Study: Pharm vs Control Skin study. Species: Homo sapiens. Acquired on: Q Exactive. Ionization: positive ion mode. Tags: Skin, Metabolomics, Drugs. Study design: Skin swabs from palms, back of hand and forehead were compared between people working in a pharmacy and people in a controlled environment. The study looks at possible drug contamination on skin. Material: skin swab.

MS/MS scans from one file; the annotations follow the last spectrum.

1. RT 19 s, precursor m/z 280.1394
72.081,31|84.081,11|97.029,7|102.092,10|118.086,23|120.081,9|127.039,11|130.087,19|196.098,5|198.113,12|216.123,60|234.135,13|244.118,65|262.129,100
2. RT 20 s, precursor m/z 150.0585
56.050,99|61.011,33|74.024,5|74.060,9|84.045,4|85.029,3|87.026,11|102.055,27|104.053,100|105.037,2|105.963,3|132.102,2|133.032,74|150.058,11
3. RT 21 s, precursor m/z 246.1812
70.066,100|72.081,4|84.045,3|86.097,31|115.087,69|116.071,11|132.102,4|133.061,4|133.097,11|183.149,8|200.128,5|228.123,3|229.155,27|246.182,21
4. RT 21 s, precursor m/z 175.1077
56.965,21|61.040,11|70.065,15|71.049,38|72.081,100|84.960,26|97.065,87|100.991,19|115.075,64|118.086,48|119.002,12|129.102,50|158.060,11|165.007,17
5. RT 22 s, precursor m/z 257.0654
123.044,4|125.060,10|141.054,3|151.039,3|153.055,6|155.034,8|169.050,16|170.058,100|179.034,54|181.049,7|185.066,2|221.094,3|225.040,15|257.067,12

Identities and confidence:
1 (280.1394): Ion C11H22NO7+, likely [M+H]+ of C11H21NO7; structure open. Estimated probability 0.98.
Assigned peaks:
  72.081 C4H10N+
  84.081 C5H10N+ loss of C6H12O7
  97.029 C5H5O2+ loss of C6H17NO5
  102.092 C5H12NO+ loss of C6H10O6
  118.086 C5H12NO2+ loss of C6H10O5
  120.081 C8H10N+ loss of C3H12O7
  127.039 C6H7O3+ loss of C5H15NO4
  130.087 C6H12NO2+ loss of C5H10O5
  196.098 C10H14NO3+ loss of CH8O4
  198.113 C10H16NO3+ loss of CH6O4
  216.123 C10H18NO4+ loss of CH2O2 + H2O
  244.118 C11H18NO5+ loss of 2 H2O
  262.129 C11H20NO6+ loss of H2O
Ranked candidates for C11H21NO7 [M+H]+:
  N-(1-Deoxy-1-fructosyl)valine, CC(C)C(NCC1(O)OC(CO)C(O)C1O)C(=O)O, p=16%
  CC(C)C(NCC(=O)C(O)C(O)C(O)CO)C(=O)O, p=8%
  N-(1-deoxy-fructopyranos-1-yl)-valine betaine, CC(C)C(NCC1(O)OCC(O)C(O)C1O)C(=O)O, p=7%
  not listed, p=69%
2 (150.0585): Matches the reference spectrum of Methionine. Formula C5H11NO2S, ion [M+H]+, structure CSCCC(N)C(=O)O.
Assigned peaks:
  56.050 C3H6N+ loss of C2H6O2S
  61.011 C2H5S+ loss of C3H7NO2
  74.024 C2H4NO2+ loss of C3H8S
  74.060 C3H8NO+ loss of C2H4OS
  84.045 C4H6NO+ loss of CH6OS
  85.029 C4H5O2+ loss of CH7NS
  87.026 C4H7S+ loss of CH5NO2
  102.055 C4H8NO2+ loss of CH4S
  104.053 C4H10NS+ loss of CH2O2
  105.037 C4H9OS+ loss of CH3NO
  133.032 C5H9O2S+ loss of NH3
  150.058 C5H12NO2S+ (precursor)
3 (246.1812): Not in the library, but it fragments like H-Lys-Leu-OH (CC(C)CC(NC(=O)C(N)CCCCN)C(=O)O) offset by -14.0157 = -CH2. 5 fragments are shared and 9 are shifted. Formula C11H23N3O3, [M+H]+. Most simply one CH2 fewer (demethylated form or lower homolog), position undetermined. The formula is firmer than the structure.
Assigned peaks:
  70.066 C4H8N+ loss of C7H16N2O3
  72.081 C4H10N+ loss of C7H14N2O3
  84.045 C4H6NO+ loss of C7H18N2O2
  86.097 C5H12N+ loss of C6H12N2O3
  115.087 C5H11N2O+ loss of C6H13NO2
  116.071 C5H10NO2+ loss of C6H14N2O
  132.102 C6H14NO2+ loss of C5H10N2O
  133.061 C4H9N2O3+ loss of C7H15N
  133.097 C5H13N2O2+ loss of C6H11NO
  183.149 C10H19N2O+ loss of CH5NO2
  229.155 C11H21N2O3+ loss of NH3
  246.182 C11H24N3O3+ (precursor)
4 (175.1077): Ion C7H15N2O3+, likely [M+H]+ of C7H14N2O3; structure open. Estimated probability 0.96.
Assigned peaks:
  70.065 C4H8N+ loss of C3H7NO3
  71.049 C4H7O+ loss of C3H8N2O2
  72.081 C4H10N+ loss of C3H5NO3
  97.065 C6H9O+ loss of CH6N2O2
  115.075 C6H11O2+ loss of CH4N2O
  118.086 C5H12NO2+ loss of C2H3NO
  129.102 C6H13N2O+ loss of CH2O2
Ranked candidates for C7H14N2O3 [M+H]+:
  Gly-Val, CC(C)C(NC(=O)CN)C(=O)O, p=20%
  not listed, p=80%
5 (257.0654): Ion C11H13O7+, likely [M+H]+ of C11H12O7; structure open.
Assigned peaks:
  125.060 C7H9O2+ loss of C4H4O5
  153.055 C8H9O3+ loss of C3H4O4
  155.034 C7H7O4+ loss of C4H6O3
  169.050 C8H9O4+ loss of C3H4O3
  170.058 C8H10O4+•
  179.034 C9H7O4+ loss of C2H6O3
  181.049 C9H9O4+ loss of C2H4O3
  225.040 C10H9O6+ loss of CH4O
  257.067 C11H13O7+ (precursor)
